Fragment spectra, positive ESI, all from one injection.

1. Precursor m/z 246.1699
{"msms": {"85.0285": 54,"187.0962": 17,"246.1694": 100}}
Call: Ion formula C12H24NO4+; adduct and structure open. Estimated probability 0.99. Retention 124 s.
Peak formulas, by exact mass: 246.1694 = precursor; 187.0962 = C9H15O4+; 85.0285 = C4H5O2+

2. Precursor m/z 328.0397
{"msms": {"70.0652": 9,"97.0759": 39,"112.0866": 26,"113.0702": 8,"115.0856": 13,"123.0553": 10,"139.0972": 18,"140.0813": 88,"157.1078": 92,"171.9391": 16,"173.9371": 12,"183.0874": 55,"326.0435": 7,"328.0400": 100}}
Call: Ion C11H15BrN5O2+, likely [M+H]+ of C11H14BrN5O2; structure open. Estimated probability 0.90. Retention 200 s.
Peak formulas, by exact mass: 328.0400 = precursor; 183.0874 = C7H11N4O2+; 171.9391 = C5H3BrNO+; 157.1078 = C6H13N4O+; 140.0813 = C6H10N3O+; 139.0972 = C6H11N4+; 123.0553 = C6H7N2O+; 113.0702 = C5H9N2O+; 112.0866 = C5H10N3+; 97.0759 = C5H9N2+; 70.0652 = C4H8N+
Ranked candidates for C11H14BrN5O2 [M+H]+: 0.17 NC1=NC(CCCNC(=O)c2cc(Br)c[nH]2)C(=O)N1 (in silico); 0.83 something else

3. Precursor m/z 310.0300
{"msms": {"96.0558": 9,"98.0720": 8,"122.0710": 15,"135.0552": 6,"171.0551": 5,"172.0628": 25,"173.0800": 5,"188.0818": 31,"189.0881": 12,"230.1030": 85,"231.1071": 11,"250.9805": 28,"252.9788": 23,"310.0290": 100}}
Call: Ion C11H13BrN5O+, likely [M+H]+ of C11H12BrN5O; structure open. Estimated probability 0.98. Retention 123 s.
Peak formulas, by exact mass: 310.0290 = precursor; 250.9805 = C10H8BrN2O+; 230.1030 = C11H12N5O+; 188.0818 = C10H10N3O+; 171.0551 = C10H7N2O+; 135.0552 = C7H7N2O+; 122.0710 = C6H8N3+; 98.0720 = C4H8N3+; 96.0558 = C4H6N3+
Ranked candidates for C11H12BrN5O [M+H]+: 0.21 Monobromoisophakellin, NC1=NC23CCCN2C(=O)c2[nH]cc(Br)c2C3N1; 0.05 NC1=NC2n3c(Br)ccc3C(=O)N3CCCC23N1; 0.04 monobromophakellin, NC1=NC23CCCN2C(=O)c2cc(Br)cn2C3N1; 0.70 something else

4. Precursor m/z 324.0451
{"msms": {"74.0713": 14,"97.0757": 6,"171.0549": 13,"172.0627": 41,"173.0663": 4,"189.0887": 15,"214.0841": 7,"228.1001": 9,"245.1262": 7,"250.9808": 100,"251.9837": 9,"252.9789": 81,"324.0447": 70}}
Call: Ion formula C12H15BrN5O+; adduct and structure open. Estimated probability 0.99. Retention 156 s.
Peak formulas, by exact mass: 324.0447 = precursor; 250.9808 = C10H8BrN2O+; 189.0887 = C10H11N3O+•; 171.0549 = C10H7N2O+; 97.0757 = C5H9N2+

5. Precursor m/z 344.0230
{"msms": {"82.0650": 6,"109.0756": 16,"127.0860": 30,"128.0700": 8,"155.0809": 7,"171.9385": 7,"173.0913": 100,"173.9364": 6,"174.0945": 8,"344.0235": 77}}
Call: Ion C12H15BrN3O4+, likely [M+H]+ of C12H14BrN3O4; structure open. Estimated probability 0.94. Retention 296 s.
Peak formulas, by exact mass: 344.0235 = precursor; 173.0913 = C7H13N2O3+; 171.9385 = C5H3BrNO+; 155.0809 = C7H11N2O2+; 128.0700 = C6H10NO2+; 127.0860 = C6H11N2O+; 109.0756 = C6H9N2+; 82.0650 = C5H8N+
Ranked candidates for C12H14BrN3O4 [M+H]+: 0.62 manzacidin A, CC1(COC(=O)c2cc(Br)c[nH]2)CC(C(=O)O)N=CN1; 0.04 CC1(COC(=O)c2ccc(Br)[nH]2)CC(C(=O)O)N=CN1; 0.34 something else

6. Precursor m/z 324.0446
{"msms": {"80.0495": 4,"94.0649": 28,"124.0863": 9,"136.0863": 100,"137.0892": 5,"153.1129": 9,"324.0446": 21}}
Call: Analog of N-[3-(2-amino-1H-imidazol-5-yl)prop-2-enyl]-4-bromo-1H-pyrrole-2-carboxamide (Nc1nc(C=CCNC(=O)c2cc(Br)c[nH]2)c[nH]1); mass difference +14.0157, +CH2. So [M+H]+ of C12H14BrN5O. Suggests one more CH2 (methylated form or homolog). Retention 302 s.
Peak formulas, by exact mass: 324.0446 = precursor; 153.1129 = C7H13N4+; 136.0863 = C7H10N3+; 124.0863 = C6H10N3+; 94.0649 = C6H8N+; 80.0495 = C5H6N+

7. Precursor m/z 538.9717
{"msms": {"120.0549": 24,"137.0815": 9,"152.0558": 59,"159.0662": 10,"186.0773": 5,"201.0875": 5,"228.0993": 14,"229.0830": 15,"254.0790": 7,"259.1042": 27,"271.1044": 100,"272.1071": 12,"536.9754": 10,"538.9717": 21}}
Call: Unassigned. Retention 316 s.

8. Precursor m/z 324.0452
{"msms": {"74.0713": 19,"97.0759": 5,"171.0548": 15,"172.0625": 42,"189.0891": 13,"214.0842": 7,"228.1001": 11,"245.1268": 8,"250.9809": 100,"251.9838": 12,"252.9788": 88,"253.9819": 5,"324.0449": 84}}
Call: Ion C12H15BrN5O+, likely [M+H]+ of C12H14BrN5O; structure open. Estimated probability 0.97. Retention 124 s.
Peak formulas, by exact mass: 324.0449 = precursor; 250.9809 = C10H8BrN2O+; 228.1001 = C12H12N4O+•; 189.0891 = C10H11N3O+•; 172.0625 = C8H6N5+; 171.0548 = C10H7N2O+; 97.0759 = C5H9N2+
Ranked candidates for C12H14BrN5O [M+H]+: 0.07 CN1C(N)=NC23CCCN2C(=O)c2cc(Br)cn2C13; 0.04 CN1C(N)=NC23CCCN2C(=O)c2[nH]cc(Br)c2C13 (in silico); 0.89 something else

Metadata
Organism or sample type: Agelas (sponge)
Preparation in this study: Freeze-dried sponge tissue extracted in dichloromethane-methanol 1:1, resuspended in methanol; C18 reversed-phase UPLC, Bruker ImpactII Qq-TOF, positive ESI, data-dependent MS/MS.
This injection: material: frozen sponge tissue; method: C18 reversed phase, positive ESI, Bruker ImpactII Qq-TOF; setting: Solomon Islands; extract: dichloromethane-methanol (1:1)
Title: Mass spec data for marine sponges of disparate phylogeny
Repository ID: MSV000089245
